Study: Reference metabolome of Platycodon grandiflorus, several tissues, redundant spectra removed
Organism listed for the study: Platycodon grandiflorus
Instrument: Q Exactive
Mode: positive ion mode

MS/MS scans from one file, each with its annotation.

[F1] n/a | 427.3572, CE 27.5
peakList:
  - [55.0551, 14, "C4H7+"]
  - [67.0551, 16, "C5H7+"]
  - [69.0707, 25, "C5H9+"]
  - [79.0549, 13, "C6H7+"]
  - [81.0706, 41, "C6H9+"]
  - [83.0862, 17, "C6H11+"]
  - [91.0548, 16, "C7H7+"]
  - [93.0705, 33, "C7H9+"]
  - [95.0861, 64, "C7H11+"]
  - [105.0703, 44, "C8H9+"]
  - [107.0860, 60, "C8H11+"]
  - [109.1016, 38, "C8H13+"]
  - [119.0859, 52, "C9H11+"]
  - [121.1015, 100, "C9H13+"]
  - [123.1171, 74, "C9H15+"]
  - [133.1014, 31, "C10H13+"]
  - [135.1170, 36, "C10H15+"]
  - [137.1326, 11, "C10H17+"]
  - [147.1169, 36, "C11H15+"]
  - [149.1326, 18, "C11H17+"]
  - [151.1482, 10, "C11H19+"]
  - [159.1169, 9, "C12H15+"]
  - [161.1326, 24, "C12H17+"]
  - [163.1484, 11, "C12H19+"]
  - [165.1275, 9, "C11H17O+"]
  - [175.1485, 19, "C13H19+"]
  - [177.1639, 36, "C13H21+"]
  - [181.1222, 21, "C11H17O2+"]
  - [189.1639, 31, "C14H21+"]
  - [191.1795, 57, "C14H23+"]
  - [203.1796, 41, "C15H23+"]
  - [217.1952, 28, "C16H25+"]
  - [231.2104, 10, "C17H27+"]
  - [237.1848, 13, "C15H25O2+"]
  - [245.2265, 17, "C18H29+"]
  - [427.3605, 45, "C29H47O2+ (precursor)"]
-> Composition C29H47O2+; not identified further. Class: Prenol lipids.

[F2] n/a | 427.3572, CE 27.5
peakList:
  - [55.0551, 41, "C4H7+"]
  - [57.0707, 13, "C4H9+"]
  - [67.0550, 15, "C5H7+"]
  - [69.0707, 41, "C5H9+"]
  - [69.0818, 20]
  - [71.0862, 9, "C5H11+"]
  - [79.0548, 6, "C6H7+"]
  - [81.0705, 28, "C6H9+"]
  - [83.0862, 82, "C6H11+"]
  - [91.0547, 12, "C7H7+"]
  - [93.0705, 14, "C7H9+"]
  - [95.0862, 38, "C7H11+"]
  - [97.0654, 8, "C6H9O+"]
  - [97.1016, 10, "C7H13+"]
  - [105.0704, 17, "C8H9+"]
  - [107.0861, 18, "C8H11+"]
  - [109.1016, 21, "C8H13+"]
  - [119.0856, 14, "C9H11+"]
  - [121.1017, 14, "C9H13+"]
  - [123.1171, 9, "C9H15+"]
  - [133.1014, 18, "C10H13+"]
  - [135.1165, 11, "C10H15+"]
  - [137.1325, 8, "C10H17+"]
  - [145.1011, 6, "C11H13+"]
  - [147.1167, 8, "C11H15+"]
  - [149.1329, 5, "C11H17+"]
  - [157.1013, 6, "C12H13+"]
  - [159.1172, 6, "C12H15+"]
  - [161.1329, 6, "C12H17+"]
  - [163.1117, 6, "C11H15O+"]
  - [173.1323, 5, "C13H17+"]
  - [253.1944, 11]
  - [271.2057, 7, "C19H27O+"]
  - [409.3464, 100, "C29H45O+ (loss of H2O)"]
  - [410.3504, 11]
  - [427.3571, 45, "C29H47O2+ (precursor)"]
-> Likely formula C29H46O2 ([M+H]+, ion C29H47O2+). Class: Steroids and steroid derivatives.
Chance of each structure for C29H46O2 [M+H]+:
  6-Hydroxystigmasta-4,22-dien-3-one, CCC(C=CC(C)C1CCC2C3CC(O)C4=CC(=O)CCC4(C)C3CCC12C)C(C)C (0.10)
  7-Oxostigmasterol, CCC(C=CC(C)C1CCC2C3C(=O)C=C4CC(O)CCC4(C)C3CCC12C)C(C)C (0.10)
  CCC(C=CC(C)C1CCC2C3CC(=O)C4CC5OC5CC4(C)C3CCC12C)C(C)C (0.07)
  CCC(C=CC(C)C1CCC2C3CC=C4CC(O)CC(=O)C4(C)C3CCC12C)C(C)C (0.04)
  something else (0.69)

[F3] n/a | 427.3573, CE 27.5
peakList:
  - [55.0552, 21, "C4H7+"]
  - [57.0708, 13, "C4H9+"]
  - [67.0551, 14, "C5H7+"]
  - [69.0707, 36, "C5H9+"]
  - [70.9875, 11]
  - [71.0862, 11, "C5H11+"]
  - [79.0549, 10, "C6H7+"]
  - [81.0706, 30, "C6H9+"]
  - [83.0862, 31, "C6H11+"]
  - [91.0549, 12, "C7H7+"]
  - [93.0707, 22, "C7H9+"]
  - [95.0864, 31, "C7H11+"]
  - [97.1021, 13, "C7H13+"]
  - [105.0706, 17, "C8H9+"]
  - [107.0860, 21, "C8H11+"]
  - [109.1016, 17, "C8H13+"]
  - [111.1173, 9, "C8H15+"]
  - [119.0859, 15, "C9H11+"]
  - [121.0655, 10, "C8H9O+"]
  - [121.1014, 18, "C9H13+"]
  - [123.1177, 9, "C9H15+"]
  - [125.0964, 12, "C8H13O+"]
  - [131.0857, 11, "C10H11+"]
  - [133.1015, 11, "C10H13+"]
  - [135.1174, 11, "C10H15+"]
  - [137.0962, 11, "C9H13O+"]
  - [145.1012, 17, "C11H13+"]
  - [149.1332, 8, "C11H17+"]
  - [159.1170, 12, "C12H15+"]
  - [173.1329, 9, "C13H17+"]
  - [185.1331, 11, "C14H17+"]
  - [187.1484, 10, "C14H19+"]
  - [227.1430, 15, "C16H19O+"]
  - [391.3359, 10, "C29H43+ (loss of 2 H2O)"]
  - [409.3469, 42, "C29H45O+ (loss of H2O)"]
  - [427.3570, 100, "C29H47O2+ (precursor)"]
-> Composition C29H47O2+; not identified further.

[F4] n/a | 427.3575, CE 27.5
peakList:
  - [55.0551, 41, "C4H7+"]
  - [57.0707, 14, "C4H9+"]
  - [67.0551, 13, "C5H7+"]
  - [69.0707, 40, "C5H9+"]
  - [71.0863, 8, "C5H11+"]
  - [79.0549, 9, "C6H7+"]
  - [81.0706, 20, "C6H9+"]
  - [83.0862, 93, "C6H11+"]
  - [91.0550, 9, "C7H7+"]
  - [93.0704, 11, "C7H9+"]
  - [95.0861, 26, "C7H11+"]
  - [97.0655, 6, "C6H9O+"]
  - [97.1018, 11, "C7H13+"]
  - [105.0704, 12, "C8H9+"]
  - [107.0860, 11, "C8H11+"]
  - [109.1017, 14, "C8H13+"]
  - [119.0857, 12, "C9H11+"]
  - [121.1015, 12, "C9H13+"]
  - [131.0857, 6, "C10H11+"]
  - [133.1013, 16, "C10H13+"]
  - [135.1168, 8, "C10H15+"]
  - [145.1014, 6, "C11H13+"]
  - [147.1168, 5, "C11H15+"]
  - [157.1015, 5, "C12H13+"]
  - [159.1167, 7, "C12H15+"]
  - [161.0961, 4, "C11H13O+"]
  - [163.1121, 5, "C11H15O+"]
  - [177.1276, 5, "C12H17O+"]
  - [199.1481, 5, "C15H19+"]
  - [251.1799, 4]
  - [253.1949, 9, "C19H25+"]
  - [271.2050, 7]
  - [391.3383, 6]
  - [409.3468, 100, "C29H45O+ (loss of H2O)"]
  - [410.3492, 9]
  - [427.3607, 17, "C29H47O2+ (precursor)"]
-> Likely formula C29H46O2 ([M+H]+, ion C29H47O2+). Class: Steroids and steroid derivatives.
Chance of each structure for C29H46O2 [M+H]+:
  6-Hydroxystigmasta-4,22-dien-3-one, CCC(C=CC(C)C1CCC2C3CC(O)C4=CC(=O)CCC4(C)C3CCC12C)C(C)C (0.10)
  7-Oxostigmasterol, CCC(C=CC(C)C1CCC2C3C(=O)C=C4CC(O)CCC4(C)C3CCC12C)C(C)C (0.10)
  CCC(C=CC(C)C1CCC2C3CC(=O)C4CC5OC5CC4(C)C3CCC12C)C(C)C (0.07)
  CCC(C=CC(C)C1CCC2C3CC=C4CC(O)CC(=O)C4(C)C3CCC12C)C(C)C (0.04)
  something else (0.69)

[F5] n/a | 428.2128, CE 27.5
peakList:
  - [53.0395, 5, "C4H5+"]
  - [55.0186, 4]
  - [55.0552, 7, "C4H7+"]
  - [57.0343, 3]
  - [57.0708, 11, "C4H9+"]
  - [61.0292, 3]
  - [67.0548, 2]
  - [68.9978, 2]
  - [69.0343, 14, "C4H5O+"]
  - [71.0499, 3]
  - [73.0291, 3]
  - [79.0549, 3]
  - [81.0342, 13, "C5H5O+"]
  - [81.0706, 3]
  - [83.0861, 3]
  - [85.0290, 37, "C4H5O2+"]
  - [87.0083, 15, "C3H3O3+"]
  - [89.0603, 31, "C4H9O2+"]
  - [91.0546, 3]
  - [97.0289, 14, "C5H5O2+"]
  - [99.0447, 5, "C5H7O2+"]
  - [100.0759, 5]
  - [101.0965, 17, "C6H13O+"]
  - [105.0188, 11, "C3H5O4+"]
  - [105.0702, 3]
  - [107.0707, 34, "C4H11O3+"]
  - [109.0288, 15, "C6H5O2+"]
  - [120.0809, 2]
  - [127.0391, 23, "C6H7O3+"]
  - [128.0705, 2]
  - [145.0496, 9, "C6H9O4+"]
  - [146.0811, 3]
  - [159.0287, 7, "C6H7O5+"]
  - [163.1329, 100, "C8H19O3+"]
  - [164.1364, 3]
  - [231.0495, 4]
-> Likely formula C17H30O11 ([M+NH4]+, ion C17H34NO11+). Class: Organooxygen compounds.
Chance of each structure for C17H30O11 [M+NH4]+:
  CCCCOCCOCCOC1OC(COC(=O)CC(=O)O)C(O)C(O)C1O (in silico) (0.22)
  something else (0.78)

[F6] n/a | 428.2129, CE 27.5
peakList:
  - [55.0187, 10, "C3H3O+"]
  - [57.0343, 32, "C3H5O+"]
  - [61.0293, 24, "C2H5O2+"]
  - [69.0344, 39, "C4H5O+"]
  - [70.0659, 44]
  - [71.0500, 7, "C4H7O+"]
  - [73.0292, 85, "C3H5O2+"]
  - [73.0475, 11]
  - [79.0550, 14, "C6H7+"]
  - [81.0706, 86, "C6H9+"]
  - [84.0450, 7]
  - [84.0816, 8]
  - [85.0291, 100, "C4H5O2+"]
  - [86.0972, 13]
  - [87.0446, 7, "C4H7O2+"]
  - [91.0584, 24]
  - [97.0289, 65, "C5H5O2+"]
  - [99.0810, 65, "C6H11O+"]
  - [109.0291, 9, "C6H5O2+"]
  - [115.0393, 27, "C5H7O3+"]
  - [117.0914, 54, "C6H13O2+"]
  - [127.0389, 28, "C6H7O3+"]
  - [133.0499, 46, "C5H9O4+"]
  - [145.0497, 43, "C6H9O4+"]
  - [150.0778, 13]
  - [163.0607, 20, "C6H11O5+"]
  - [167.0557, 11, "C5H11O6+"]
  - [187.1084, 6]
  - [190.0563, 6]
  - [217.1190, 9]
  - [220.0949, 27]
  - [241.0700, 8]
  - [259.0794, 10]
  - [266.1005, 26]
  - [295.1017, 15]
  - [359.0269, 20]
-> Composition C17H34NO11+; not identified further.

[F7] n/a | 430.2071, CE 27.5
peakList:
  - [53.0395, 16, "C4H5+"]
  - [55.0187, 10, "C3H3O+"]
  - [65.0393, 7, "C5H5+"]
  - [67.0550, 14, "C5H7+"]
  - [69.0343, 9, "C4H5O+"]
  - [71.0499, 11, "C4H7O+"]
  - [79.0550, 19, "C6H7+"]
  - [81.0342, 12, "C5H5O+"]
  - [85.0291, 21, "C4H5O2+"]
  - [86.0973, 6]
  - [91.0548, 52, "C7H7+"]
  - [95.0499, 7, "C6H7O+"]
  - [97.0295, 4, "C5H5O2+"]
  - [103.0547, 14, "C8H7+"]
  - [105.0339, 4, "C7H5O+"]
  - [105.0702, 12, "C8H9+"]
  - [109.0288, 7, "C6H5O2+"]
  - [115.0545, 44, "C9H7+"]
  - [116.0629, 7]
  - [117.0700, 24, "C9H9+"]
  - [127.0546, 6, "C10H7+"]
  - [128.0623, 100, "C10H8+•"]
  - [129.0702, 35, "C10H9+"]
  - [131.0859, 9, "C10H11+"]
  - [141.0699, 31, "C11H9+"]
  - [142.0780, 8]
  - [143.0858, 13, "C11H11+"]
  - [145.0650, 18, "C10H9O+"]
  - [152.0622, 8]
  - [153.0699, 22, "C12H9+"]
  - [154.0781, 18, "C12H10+•"]
  - [155.0606, 10]
  - [155.0858, 11, "C12H11+"]
  - [169.1020, 5, "C13H13+"]
  - [171.0800, 17, "C12H11O+"]
  - [215.1068, 50, "C14H15O2+"]
-> Likely formula C20H28O9 ([M+NH4]+, ion C20H32NO9+). Class: Fatty Acyls.

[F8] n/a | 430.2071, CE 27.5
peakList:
  - [53.0395, 9, "C4H5+"]
  - [55.0187, 16, "C3H3O+"]
  - [65.0395, 26, "C5H5+"]
  - [67.0551, 20, "C5H7+"]
  - [69.0343, 9, "C4H5O+"]
  - [69.0707, 14, "C5H9+"]
  - [70.9076, 11]
  - [71.0499, 19, "C4H7O+"]
  - [72.0815, 11]
  - [79.0550, 67, "C6H7+"]
  - [81.0343, 10, "C5H5O+"]
  - [84.0449, 9]
  - [85.0289, 15, "C4H5O2+"]
  - [86.0970, 29]
  - [91.0547, 62, "C7H7+"]
  - [95.0497, 7, "C6H7O+"]
  - [97.0288, 8, "C5H5O2+"]
  - [97.0653, 100, "C6H9O+"]
  - [105.0704, 13, "C8H9+"]
  - [115.0547, 37, "C9H7+"]
  - [115.0757, 45, "C6H11O2+"]
  - [116.0626, 8]
  - [117.0701, 22, "C9H9+"]
  - [119.0496, 38, "C8H7O+"]
  - [128.0624, 47, "C10H8+•"]
  - [129.0707, 28, "C10H9+"]
  - [131.0858, 9, "C10H11+"]
  - [141.0697, 24, "C11H9+"]
  - [145.0650, 17, "C10H9O+"]
  - [147.0768, 8]
  - [153.0697, 28, "C12H9+"]
  - [154.0774, 14, "C12H10+•"]
  - [155.0860, 12, "C12H11+"]
  - [171.0814, 8, "C12H11O+"]
  - [197.0957, 8, "C14H13O+"]
  - [215.1068, 45, "C14H15O2+"]
-> Composition C20H32NO9+; not identified further. Class: Fatty Acyls.

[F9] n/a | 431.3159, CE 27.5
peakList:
  - [55.0551, 14, "C4H7+"]
  - [67.0551, 27, "C5H7+"]
  - [69.0707, 23, "C5H9+"]
  - [79.0549, 14, "C6H7+"]
  - [81.0706, 45, "C6H9+"]
  - [83.0861, 10, "C6H11+"]
  - [91.0548, 16, "C7H7+"]
  - [93.0704, 39, "C7H9+"]
  - [95.0861, 100, "C7H11+"]
  - [105.0703, 28, "C8H9+"]
  - [107.0860, 48, "C8H11+"]
  - [109.1016, 52, "C8H13+"]
  - [113.0002, 50]
  - [119.0859, 38, "C9H11+"]
  - [121.1015, 48, "C9H13+"]
  - [123.1171, 19, "C9H15+"]
  - [131.0860, 10, "C10H11+"]
  - [133.1014, 26, "C10H13+"]
  - [135.1170, 34, "C10H15+"]
  - [137.0962, 34, "C9H13O+"]
  - [145.1013, 21, "C11H13+"]
  - [147.1170, 25, "C11H15+"]
  - [149.1326, 24, "C11H17+"]
  - [155.1068, 12, "C9H15O2+"]
  - [159.1171, 19, "C12H15+"]
  - [161.1326, 19, "C12H17+"]
  - [169.0262, 43]
  - [173.1326, 10, "C13H17+"]
  - [175.1486, 16, "C13H19+"]
  - [183.1018, 38, "C10H15O3+"]
  - [189.1640, 17, "C14H21+"]
  - [191.1796, 37, "C14H23+"]
  - [217.1953, 17, "C16H25+"]
  - [231.2108, 33, "C17H27+"]
  - [413.3035, 13]
  - [431.3153, 51, "C27H43O4+ (precursor)"]
-> Composition C27H43O4+; not identified further.

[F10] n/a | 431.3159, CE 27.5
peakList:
  - [55.0552, 28, "C4H7+"]
  - [67.0551, 29, "C5H7+"]
  - [69.0707, 42, "C5H9+"]
  - [79.0550, 34, "C6H7+"]
  - [81.0706, 74, "C6H9+"]
  - [83.0862, 18, "C6H11+"]
  - [91.0547, 30, "C7H7+"]
  - [93.0705, 66, "C7H9+"]
  - [95.0861, 83, "C7H11+"]
  - [105.0703, 54, "C8H9+"]
  - [107.0860, 100, "C8H11+"]
  - [109.1015, 55, "C8H13+"]
  - [119.0859, 59, "C9H11+"]
  - [121.1014, 78, "C9H13+"]
  - [123.1172, 32, "C9H15+"]
  - [131.0859, 17, "C10H11+"]
  - [133.1014, 43, "C10H13+"]
  - [135.1169, 71, "C10H15+"]
  - [145.1015, 30, "C11H13+"]
  - [147.1170, 43, "C11H15+"]
  - [149.1328, 33, "C11H17+"]
  - [159.1168, 30, "C12H15+"]
  - [161.1326, 34, "C12H17+"]
  - [163.1482, 16, "C12H19+"]
  - [173.1324, 19, "C13H17+"]
  - [175.1479, 18, "C13H19+"]
  - [187.1484, 16, "C14H19+"]
  - [189.1637, 22, "C14H21+"]
  - [191.1064, 28, "C12H15O2+"]
  - [203.1800, 15, "C15H23+"]
  - [215.1797, 13, "C16H23+"]
  - [217.1950, 40, "C16H25+"]
  - [385.3113, 29, "C26H41O2+ (loss of CH2O2)"]
  - [395.2936, 22]
  - [413.3030, 23]
  - [431.3161, 40, "C27H43O4+ (precursor)"]
-> Composition C27H43O4+; not identified further.

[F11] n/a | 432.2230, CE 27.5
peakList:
  - [55.0187, 80, "C3H3O+"]
  - [67.0550, 63, "C5H7+"]
  - [69.0343, 39, "C4H5O+"]
  - [71.0500, 35, "C4H7O+"]
  - [79.0550, 86, "C6H7+"]
  - [81.0341, 30, "C5H5O+"]
  - [81.0705, 55, "C6H9+"]
  - [85.0290, 86, "C4H5O2+"]
  - [91.0547, 77, "C7H7+"]
  - [93.0704, 45, "C7H9+"]
  - [95.0497, 43, "C6H7O+"]
  - [95.0860, 100, "C7H11+"]
  - [97.0290, 37, "C5H5O2+"]
  - [97.0651, 38, "C6H9O+"]
  - [99.0810, 34, "C6H11O+"]
  - [103.0546, 42, "C8H7+"]
  - [105.0702, 63, "C8H9+"]
  - [107.0497, 29, "C7H7O+"]
  - [109.0651, 28, "C7H9O+"]
  - [109.1016, 24, "C8H13+"]
  - [111.0806, 60, "C7H11O+"]
  - [119.0856, 55, "C9H11+"]
  - [123.0806, 27, "C8H11O+"]
  - [129.0705, 38, "C10H9+"]
  - [131.0858, 32, "C10H11+"]
  - [133.1015, 27, "C10H13+"]
  - [137.0600, 42, "C8H9O2+"]
  - [137.0964, 24, "C9H13O+"]
  - [145.1012, 24, "C11H13+"]
  - [147.0804, 29, "C10H11O+"]
  - [147.1167, 30, "C11H15+"]
  - [153.0542, 51, "C8H9O3+"]
  - [175.1118, 56, "C12H15O+"]
  - [217.1597, 27, "C15H21O+"]
  - [253.1430, 39]
  - [271.0608, 36]
-> Likely formula C20H30O9 ([M+NH4]+, ion C20H34NO9+).

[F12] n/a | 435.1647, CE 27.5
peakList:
  - [65.0395, 8, "C5H5+"]
  - [67.0549, 4, "C5H7+"]
  - [69.0343, 4, "C4H5O+"]
  - [79.0549, 8, "C6H7+"]
  - [81.0342, 5, "C5H5O+"]
  - [85.0290, 5, "C4H5O2+"]
  - [91.0548, 6, "C7H7+"]
  - [107.0496, 17, "C7H7O+"]
  - [110.0366, 4]
  - [115.0547, 5, "C9H7+"]
  - [117.0700, 4, "C9H9+"]
  - [124.0525, 4]
  - [127.0390, 4, "C6H7O3+"]
  - [129.0701, 4, "C10H9+"]
  - [144.0567, 5]
  - [145.0650, 10, "C10H9O+"]
  - [153.1275, 7, "C10H17O+"]
  - [159.0806, 5, "C11H11O+"]
  - [161.0598, 6, "C10H9O2+"]
  - [167.0704, 55, "C9H11O3+"]
  - [171.0656, 4, "C8H11O4+"]
  - [172.0520, 12, "C11H8O2+•"]
  - [173.0597, 8, "C11H9O2+"]
  - [181.0496, 100, "C9H9O4+"]
  - [187.0753, 10, "C12H11O2+"]
  - [200.0474, 5]
  - [201.0544, 7, "C12H9O3+"]
  - [205.0853, 4]
  - [218.0575, 8]
  - [219.1004, 5]
  - [221.0806, 8, "C12H13O4+"]
  - [233.0808, 70, "C13H13O4+"]
  - [263.0923, 12, "C14H15O5+"]
  - [387.1433, 10]
  - [399.1441, 6, "C22H23O7+ (loss of 2 H2O)"]
  - [417.1544, 35, "C22H25O8+ (loss of H2O)"]
-> Likely formula C22H26O9 ([M+H]+, ion C22H27O9+). Class: Furanoid lignans.
Chance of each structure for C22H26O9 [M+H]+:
  Ciwujiatone, COc1cc(C(=O)C2COC(c3cc(OC)c(O)c(OC)c3)C2CO)cc(OC)c1O (0.45)
  something else (0.55)

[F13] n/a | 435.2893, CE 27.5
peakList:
  - [55.0551, 15, "C4H7+"]
  - [67.0551, 27, "C5H7+"]
  - [69.0707, 14, "C5H9+"]
  - [79.0550, 25, "C6H7+"]
  - [81.0706, 36, "C6H9+"]
  - [85.0655, 19, "C5H9O+"]
  - [91.0549, 36, "C7H7+"]
  - [93.0705, 34, "C7H9+"]
  - [95.0862, 34, "C7H11+"]
  - [105.0703, 48, "C8H9+"]
  - [107.0861, 33, "C8H11+"]
  - [109.0652, 100, "C7H9O+"]
  - [109.1015, 20, "C8H13+"]
  - [111.0447, 16, "C6H7O2+"]
  - [117.0706, 17, "C9H9+"]
  - [119.0859, 42, "C9H11+"]
  - [121.1014, 20, "C9H13+"]
  - [123.0809, 18, "C8H11O+"]
  - [129.0702, 16, "C10H9+"]
  - [131.0856, 20, "C10H11+"]
  - [133.1013, 26, "C10H13+"]
  - [135.0806, 16, "C9H11O+"]
  - [143.0860, 24, "C11H11+"]
  - [145.1013, 30, "C11H13+"]
  - [157.1013, 26, "C12H13+"]
  - [159.1170, 21, "C12H15+"]
  - [163.0388, 16, "C9H7O3+"]
  - [169.1016, 25, "C13H13+"]
  - [171.1167, 21, "C13H15+"]
  - [179.0857, 12, "C14H11+"]
  - [183.1173, 18, "C14H15+"]
  - [185.1325, 13, "C14H17+"]
  - [195.1170, 14, "C15H15+"]
  - [197.1329, 15, "C15H17+"]
  - [207.0643, 15]
  - [435.2918, 29, "C29H39O3+ (precursor)"]
-> Composition C29H39O3+; not identified further.

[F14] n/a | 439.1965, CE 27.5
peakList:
  - [55.0551, 4]
  - [67.0551, 6, "C5H7+"]
  - [69.0344, 8, "C4H5O+"]
  - [69.0708, 4, "C5H9+"]
  - [79.0550, 8, "C6H7+"]
  - [81.0342, 4]
  - [81.0706, 9, "C6H9+"]
  - [83.0498, 3]
  - [85.0290, 5, "C4H5O2+"]
  - [91.0548, 10, "C7H7+"]
  - [93.0705, 9, "C7H9+"]
  - [95.0497, 5, "C6H7O+"]
  - [95.0862, 4]
  - [97.0291, 3]
  - [105.0703, 13, "C8H9+"]
  - [107.0496, 4]
  - [107.0860, 20, "C8H11+"]
  - [109.0653, 4, "C7H9O+"]
  - [109.1015, 8, "C8H13+"]
  - [119.0857, 7, "C9H11+"]
  - [121.0648, 3]
  - [121.1015, 15, "C9H13+"]
  - [122.0731, 7]
  - [127.0392, 4, "C6H7O3+"]
  - [131.0858, 6, "C10H11+"]
  - [133.1014, 100, "C10H13+"]
  - [135.0806, 6, "C9H11O+"]
  - [137.0962, 48, "C9H13O+"]
  - [138.0998, 3]
  - [145.1014, 5, "C11H13+"]
  - [147.1165, 4]
  - [149.0962, 7, "C10H13O+"]
  - [149.1327, 10, "C11H17+"]
  - [173.1329, 7, "C13H17+"]
  - [187.1481, 3]
  - [191.1432, 37, "C13H19O+"]
-> Composition C22H31O9+; not identified further.

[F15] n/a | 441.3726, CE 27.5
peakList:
  - [55.0551, 27, "C4H7+"]
  - [67.0551, 27, "C5H7+"]
  - [69.0706, 48, "C5H9+"]
  - [79.0547, 17, "C6H7+"]
  - [81.0705, 60, "C6H9+"]
  - [83.0862, 33, "C6H11+"]
  - [91.0549, 14, "C7H7+"]
  - [93.0704, 34, "C7H9+"]
  - [95.0860, 100, "C7H11+"]
  - [105.0703, 29, "C8H9+"]
  - [107.0860, 62, "C8H11+"]
  - [109.1016, 70, "C8H13+"]
  - [119.0858, 65, "C9H11+"]
  - [121.1014, 62, "C9H13+"]
  - [123.1171, 32, "C9H15+"]
  - [133.1011, 37, "C10H13+"]
  - [135.1171, 31, "C10H15+"]
  - [137.1324, 14, "C10H17+"]
  - [145.1008, 24, "C11H13+"]
  - [147.1165, 20, "C11H15+"]
  - [149.1328, 22, "C11H17+"]
  - [159.1172, 26, "C12H15+"]
  - [161.1326, 24, "C12H17+"]
  - [173.1331, 22, "C13H17+"]
  - [175.1482, 17, "C13H19+"]
  - [187.1488, 13, "C14H19+"]
  - [189.1644, 16, "C14H21+"]
  - [191.1796, 16, "C14H23+"]
  - [199.1482, 14, "C15H19+"]
  - [201.1642, 14, "C15H21+"]
  - [215.1797, 14, "C16H23+"]
  - [231.2106, 18, "C17H27+"]
  - [269.2264, 13, "C20H29+"]
  - [405.3518, 24, "C30H45+ (loss of 2 H2O)"]
  - [423.3616, 27]
  - [441.3740, 85, "C30H49O2+ (precursor)"]
-> Composition C30H49O2+; not identified further. Class: Prenol lipids.
Chance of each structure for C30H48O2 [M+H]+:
  allobetulone, CC1(C)CCC23CCC4(C)C(CCC5C6(C)CCC(=O)C(C)(C)C6CCC54C)C2C1OC3 (0.08)
  Betulinaldehyde, C=C(C)C1CCC2(C=O)CCC3(C)C(CCC4C5(C)CCC(O)C(C)(C)C5CCC43C)C12 (0.04)
  CC1(C)CCC23CCC4(C)C(CCC5C6(C)C(=O)CCC(C)(C)C6CCC54C)C2C1OC3 (0.04)
  C=C(C=O)C1CCC2(C)CCC3(C)C(CCC4C5(C)CCC(O)C(C)(C)C5CCC43C)C12 (0.03)
  something else (0.81)

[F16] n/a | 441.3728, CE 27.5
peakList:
  - [55.0551, 21, "C4H7+"]
  - [57.0707, 13, "C4H9+"]
  - [67.0551, 22, "C5H7+"]
  - [69.0707, 42, "C5H9+"]
  - [72.0452, 28]
  - [81.0706, 66, "C6H9+"]
  - [83.0863, 17, "C6H11+"]
  - [91.0548, 12, "C7H7+"]
  - [93.0705, 31, "C7H9+"]
  - [95.0861, 100, "C7H11+"]
  - [97.1016, 13, "C7H13+"]
  - [105.0703, 25, "C8H9+"]
  - [107.0859, 48, "C8H11+"]
  - [109.1015, 69, "C8H13+"]
  - [111.1173, 11, "C8H15+"]
  - [119.0857, 34, "C9H11+"]
  - [121.1015, 48, "C9H13+"]
  - [123.1171, 30, "C9H15+"]
  - [133.1012, 36, "C10H13+"]
  - [135.1169, 28, "C10H15+"]
  - [137.1324, 31, "C10H17+"]
  - [147.1170, 28, "C11H15+"]
  - [149.1327, 15, "C11H17+"]
  - [161.1330, 15, "C12H17+"]
  - [163.1478, 12, "C12H19+"]
  - [175.1483, 13, "C13H19+"]
  - [189.1640, 11, "C14H21+"]
  - [203.1790, 13, "C15H23+"]
  - [205.1954, 10, "C15H25+"]
  - [217.1951, 11, "C16H25+"]
  - [231.2104, 12, "C17H27+"]
  - [245.2267, 17, "C18H29+"]
  - [257.2269, 11, "C19H29+"]
  - [271.2403, 13]
  - [423.4404, 23]
  - [441.3720, 88, "C30H49O2+ (precursor)"]
-> Composition C30H49O2+; not identified further. Class: Prenol lipids.

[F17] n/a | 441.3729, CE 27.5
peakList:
  - [55.0551, 20, "C4H7+"]
  - [67.0551, 32, "C5H7+"]
  - [69.0707, 45, "C5H9+"]
  - [79.0549, 18, "C6H7+"]
  - [81.0706, 55, "C6H9+"]
  - [83.0862, 18, "C6H11+"]
  - [91.0549, 11, "C7H7+"]
  - [93.0705, 39, "C7H9+"]
  - [95.0861, 100, "C7H11+"]
  - [97.1018, 12, "C7H13+"]
  - [105.0703, 26, "C8H9+"]
  - [107.0860, 58, "C8H11+"]
  - [109.1016, 94, "C8H13+"]
  - [119.0859, 38, "C9H11+"]
  - [121.1015, 60, "C9H13+"]
  - [123.1172, 32, "C9H15+"]
  - [133.1014, 41, "C10H13+"]
  - [135.1169, 34, "C10H15+"]
  - [137.1327, 15, "C10H17+"]
  - [145.1016, 10, "C11H13+"]
  - [147.1170, 30, "C11H15+"]
  - [149.1326, 15, "C11H17+"]
  - [159.1172, 10, "C12H15+"]
  - [161.1327, 21, "C12H17+"]
  - [163.1480, 12, "C12H19+"]
  - [175.1484, 19, "C13H19+"]
  - [189.1646, 13, "C14H21+"]
  - [191.1796, 16, "C14H23+"]
  - [195.1385, 10, "C12H19O2+"]
  - [201.1640, 10, "C15H21+"]
  - [203.1797, 42, "C15H23+"]
  - [205.1950, 18, "C15H25+"]
  - [217.1954, 35, "C16H25+"]
  - [223.1692, 10, "C14H23O2+"]
  - [231.2109, 13, "C17H27+"]
  - [441.3724, 63, "C30H49O2+ (precursor)"]
-> Composition C30H49O2+; not identified further. Class: Prenol lipids.

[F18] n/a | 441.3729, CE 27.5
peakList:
  - [55.0551, 19, "C4H7+"]
  - [67.0550, 35, "C5H7+"]
  - [69.0707, 24, "C5H9+"]
  - [79.0550, 20, "C6H7+"]
  - [81.0706, 65, "C6H9+"]
  - [91.0548, 15, "C7H7+"]
  - [93.0704, 46, "C7H9+"]
  - [95.0861, 100, "C7H11+"]
  - [105.0704, 37, "C8H9+"]
  - [107.0860, 59, "C8H11+"]
  - [109.1016, 59, "C8H13+"]
  - [111.0808, 18, "C7H11O+"]
  - [119.0859, 43, "C9H11+"]
  - [121.1014, 48, "C9H13+"]
  - [123.0809, 25, "C8H11O+"]
  - [123.1169, 24, "C9H15+"]
  - [131.0855, 14, "C10H11+"]
  - [133.1012, 32, "C10H13+"]
  - [135.1170, 29, "C10H15+"]
  - [145.1011, 21, "C11H13+"]
  - [147.1170, 26, "C11H15+"]
  - [149.1324, 24, "C11H17+"]
  - [159.1170, 23, "C12H15+"]
  - [161.1326, 26, "C12H17+"]
  - [175.1480, 15, "C13H19+"]
  - [177.1635, 14, "C13H21+"]
  - [179.1432, 30, "C12H19O+"]
  - [189.1635, 15, "C14H21+"]
  - [201.1639, 14, "C15H21+"]
  - [203.1801, 20, "C15H23+"]
  - [215.1791, 14, "C16H23+"]
  - [331.2624, 25]
  - [349.2732, 28]
  - [423.3093, 48]
  - [423.3628, 27, "C30H47O+ (loss of H2O)"]
  - [441.3750, 35, "C30H49O2+ (precursor)"]
-> Composition C30H49O2+; not identified further. Class: Prenol lipids.
